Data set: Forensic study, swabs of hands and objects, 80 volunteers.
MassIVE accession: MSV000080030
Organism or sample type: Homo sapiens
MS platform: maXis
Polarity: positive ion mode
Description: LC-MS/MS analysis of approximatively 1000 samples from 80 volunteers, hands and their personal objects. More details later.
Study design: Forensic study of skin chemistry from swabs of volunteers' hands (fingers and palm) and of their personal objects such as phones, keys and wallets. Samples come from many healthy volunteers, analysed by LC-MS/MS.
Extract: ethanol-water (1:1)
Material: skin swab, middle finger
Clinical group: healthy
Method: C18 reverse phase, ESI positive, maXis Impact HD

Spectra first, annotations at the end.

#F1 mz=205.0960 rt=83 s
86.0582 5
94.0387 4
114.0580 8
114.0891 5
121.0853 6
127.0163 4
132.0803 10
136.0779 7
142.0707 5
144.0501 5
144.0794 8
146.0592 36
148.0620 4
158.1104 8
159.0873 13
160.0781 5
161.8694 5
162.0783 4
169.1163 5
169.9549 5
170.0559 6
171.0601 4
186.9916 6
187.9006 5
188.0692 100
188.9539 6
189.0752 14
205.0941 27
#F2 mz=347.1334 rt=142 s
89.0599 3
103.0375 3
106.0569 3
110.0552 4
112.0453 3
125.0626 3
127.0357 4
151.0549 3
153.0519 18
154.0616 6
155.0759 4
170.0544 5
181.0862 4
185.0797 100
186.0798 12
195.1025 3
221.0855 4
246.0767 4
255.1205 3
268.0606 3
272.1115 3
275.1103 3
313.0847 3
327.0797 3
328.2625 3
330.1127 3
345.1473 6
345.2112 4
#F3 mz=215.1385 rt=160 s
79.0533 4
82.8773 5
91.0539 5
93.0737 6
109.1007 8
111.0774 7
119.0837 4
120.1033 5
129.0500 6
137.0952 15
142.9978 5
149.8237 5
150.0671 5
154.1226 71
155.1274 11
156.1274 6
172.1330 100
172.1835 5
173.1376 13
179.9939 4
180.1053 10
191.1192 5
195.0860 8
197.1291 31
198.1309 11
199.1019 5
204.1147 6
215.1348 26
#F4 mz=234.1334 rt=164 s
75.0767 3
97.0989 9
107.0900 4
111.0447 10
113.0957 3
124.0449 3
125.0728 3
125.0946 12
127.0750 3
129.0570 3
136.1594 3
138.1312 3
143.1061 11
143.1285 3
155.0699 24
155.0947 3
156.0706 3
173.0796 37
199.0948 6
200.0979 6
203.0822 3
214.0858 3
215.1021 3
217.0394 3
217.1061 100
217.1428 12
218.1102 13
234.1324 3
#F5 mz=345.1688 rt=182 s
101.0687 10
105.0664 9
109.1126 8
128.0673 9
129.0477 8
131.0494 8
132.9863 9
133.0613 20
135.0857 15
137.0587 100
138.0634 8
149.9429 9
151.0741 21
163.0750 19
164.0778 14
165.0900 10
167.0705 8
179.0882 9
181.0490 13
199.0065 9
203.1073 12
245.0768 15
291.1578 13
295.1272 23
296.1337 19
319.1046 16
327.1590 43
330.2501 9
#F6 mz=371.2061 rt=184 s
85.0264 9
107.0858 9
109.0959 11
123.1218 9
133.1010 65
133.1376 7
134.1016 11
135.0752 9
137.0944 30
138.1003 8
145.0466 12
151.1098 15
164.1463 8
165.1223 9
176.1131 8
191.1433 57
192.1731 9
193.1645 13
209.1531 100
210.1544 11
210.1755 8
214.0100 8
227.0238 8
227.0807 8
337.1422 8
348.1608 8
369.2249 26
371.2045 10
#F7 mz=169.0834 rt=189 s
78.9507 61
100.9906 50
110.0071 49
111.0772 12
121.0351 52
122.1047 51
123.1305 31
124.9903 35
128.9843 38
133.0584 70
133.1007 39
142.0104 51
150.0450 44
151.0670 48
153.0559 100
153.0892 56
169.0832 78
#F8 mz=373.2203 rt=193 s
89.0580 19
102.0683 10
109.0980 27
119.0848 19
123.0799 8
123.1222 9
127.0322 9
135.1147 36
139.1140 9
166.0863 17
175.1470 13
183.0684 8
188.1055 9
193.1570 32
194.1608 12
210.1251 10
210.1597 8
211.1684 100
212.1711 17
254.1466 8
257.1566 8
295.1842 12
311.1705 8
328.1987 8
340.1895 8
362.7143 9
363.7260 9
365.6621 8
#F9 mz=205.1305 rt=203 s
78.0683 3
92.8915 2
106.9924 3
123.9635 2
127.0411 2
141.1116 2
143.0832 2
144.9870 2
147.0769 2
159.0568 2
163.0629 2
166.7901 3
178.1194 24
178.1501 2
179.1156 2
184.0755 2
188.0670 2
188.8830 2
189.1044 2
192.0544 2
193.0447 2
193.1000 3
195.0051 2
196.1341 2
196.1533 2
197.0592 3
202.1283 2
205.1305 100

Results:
F1 (205.0960): Ion C11H13N2O2+, likely [M+H]+ of C11H12N2O2; structure open. (p = 0.92).
Ranked candidates for C11H12N2O2 [M+H]+: Tryptophan, NC(Cc1c[nH]c2ccccc12)C(=O)O, p=0.24; 2-(1H-indol-3-ylmethylamino)acetic acid, O=C(O)CNCc1c[nH]c2ccccc12, p=0.04; not listed, p=0.72
Peak formulas, by exact mass: 205.0941 = C11H13N2O2+ precursor; 188.0692 = C11H10NO2+; 146.0592 = C9H8NO+; 144.0794 = C10H10N+; 132.0803 = C9H10N+
F2 (347.1334): Ion C15H23O9+, likely [M+H]+ of C15H22O9; structure open.
Peak formulas, by exact mass: 185.0797 = C9H13O4+
F3 (215.1385): Ion C10H19N2O3+, likely [M+H]+ of C10H18N2O3; structure open. (p = 0.95).
Ranked candidates for C10H18N2O3 [M+H]+: Dethiobiotin, CC1NC(=O)NC1CCCCCC(=O)O, p=0.37; 2-[1-[(carbamoylamino)methyl]cyclohexyl]acetic acid, NC(=O)NCC1(CC(=O)O)CCCCC1, p=0.16; not listed, p=0.47
Peak formulas, by exact mass: 197.1291 = C10H17N2O2+; 172.1330 = C9H18NO2+; 154.1226 = C9H16NO+; 137.0952 = C9H13O+; 109.1007 = C8H13+; 91.0539 = C7H7+; 79.0533 = C6H7+
F4 (234.1334): The ion is C10H20NO5+.
Peak formulas, by exact mass: 234.1324 = C10H20NO5+ precursor; 217.1061 = C10H17O5+; 199.0948 = C10H15O4+; 173.0796 = C8H13O4+; 155.0699 = C8H11O3+; 143.1061 = C8H15O2+; 125.0946 = C8H13O+; 111.0447 = C6H7O2+
F5 (345.1688): The ion is C20H25O5+. (p = 1.00).
Ranked candidates: Secoisolariciresinol, COc1cc(CC(CO)C(CO)Cc2ccc(O)c(OC)c2)ccc1O as [M+H-H2O]+, p=0.09; 3,4-Divanillyltetrahydrofuran, COc1cc(CC2COCC2Cc2ccc(O)c(OC)c2)ccc1O as [M+H]+, p=0.06; not listed, p=0.85
Peak formulas, by exact mass: 327.1590 = C20H23O4+; 291.1578 = C17H23O4+; 203.1073 = C13H15O2+; 181.0490 = C9H9O4+; 167.0705 = C9H11O3+; 165.0900 = C10H13O2+; 163.0750 = C10H11O2+; 151.0741 = C9H11O2+; 137.0587 = C8H9O2+; 131.0494 = C9H7O+
F6 (371.2061): The ion is C19H31O7+. (p = 0.97).
Peak formulas, by exact mass: 371.2045 = C19H31O7+ precursor; 209.1531 = C13H21O2+; 191.1433 = C13H19O+; 133.1010 = C10H13+; 107.0858 = C8H11+
F7 (169.0834): No annotation.
F8 (373.2203): Ion C19H33O7+, likely [M+H]+ of C19H32O7; structure open. Class: Fatty Acyls.
Peak formulas, by exact mass: 211.1684 = C13H23O2+; 193.1570 = C13H21O+; 175.1470 = C13H19+; 123.0799 = C8H11O+; 119.0848 = C9H11+
F9 (205.1305): Ion C10H18N2NaO+, likely [M+Na]+ of C10H18N2O; structure open. This ion alone may not settle the call.
Peak formulas, by exact mass: 205.1305 = C10H18N2NaO+ precursor; 179.1156 = C8H16N2NaO+; 178.1194 = C9H17NNaO+; 147.0769 = C8H12NaO+
